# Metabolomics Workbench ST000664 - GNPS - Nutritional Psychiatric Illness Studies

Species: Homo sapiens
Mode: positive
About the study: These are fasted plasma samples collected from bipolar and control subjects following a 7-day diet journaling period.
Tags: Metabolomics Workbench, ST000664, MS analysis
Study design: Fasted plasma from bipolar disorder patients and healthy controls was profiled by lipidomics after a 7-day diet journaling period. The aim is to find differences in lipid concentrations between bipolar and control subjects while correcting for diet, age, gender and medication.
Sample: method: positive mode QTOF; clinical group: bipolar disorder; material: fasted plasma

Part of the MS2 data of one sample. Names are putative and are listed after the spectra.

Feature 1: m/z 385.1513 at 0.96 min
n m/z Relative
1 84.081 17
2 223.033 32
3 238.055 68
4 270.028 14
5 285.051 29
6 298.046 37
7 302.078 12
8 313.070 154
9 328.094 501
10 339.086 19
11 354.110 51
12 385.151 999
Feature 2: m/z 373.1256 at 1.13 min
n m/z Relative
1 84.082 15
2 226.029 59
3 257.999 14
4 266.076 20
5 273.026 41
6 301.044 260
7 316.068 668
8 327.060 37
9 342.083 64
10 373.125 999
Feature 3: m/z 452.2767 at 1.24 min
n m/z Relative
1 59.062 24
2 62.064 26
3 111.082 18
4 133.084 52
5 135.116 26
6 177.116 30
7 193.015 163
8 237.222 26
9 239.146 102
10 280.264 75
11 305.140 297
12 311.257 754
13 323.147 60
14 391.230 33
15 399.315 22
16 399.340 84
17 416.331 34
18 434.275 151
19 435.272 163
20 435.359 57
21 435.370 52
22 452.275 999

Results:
1 (385.1513): Likely formula C20H24N4S2 ([M+H]+, ion C20H25N4S2+).
Assigned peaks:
  m/z 385.151 C20H25N4S2+ (precursor)
  m/z 354.110 C19H20N3S2+ (CH5N lost)
  m/z 328.094 C17H18N3S2+ (C3H7N lost)
  m/z 313.070 C16H15N3S2+•
  m/z 298.046 C15H12N3S2+ (C5H13N lost)
  m/z 285.051 C15H13N2S2+ (C5H12N2 lost)
  m/z 238.055 C14H10N2S+•
  m/z 223.033 C13H7N2S+ (C7H18N2S lost)
2 (373.1256): Likely formula C19H21ClN4S ([M+H]+, ion C19H22ClN4S+). Class: Benzodiazepines.
Assigned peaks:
  m/z 373.125 C19H22ClN4S+ (precursor)
  m/z 342.083 C18H17ClN3S+ (CH5N lost)
  m/z 316.068 C16H15ClN3S+ (C3H7N lost)
  m/z 301.044 C15H12ClN3S+•
  m/z 273.026 C14H10ClN2S+ (C5H12N2 lost)
3 (452.2767): [M+H]+ of LPE 16:1, C21H42NO7P (rule-based lipid annotation).
Assigned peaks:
  m/z 452.275 C21H43NO7P+ (precursor)
  m/z 311.257 C19H35O3+ (C2H8NO4P lost)
  m/z 280.264 C18H34NO+ (C3H9O6P lost)
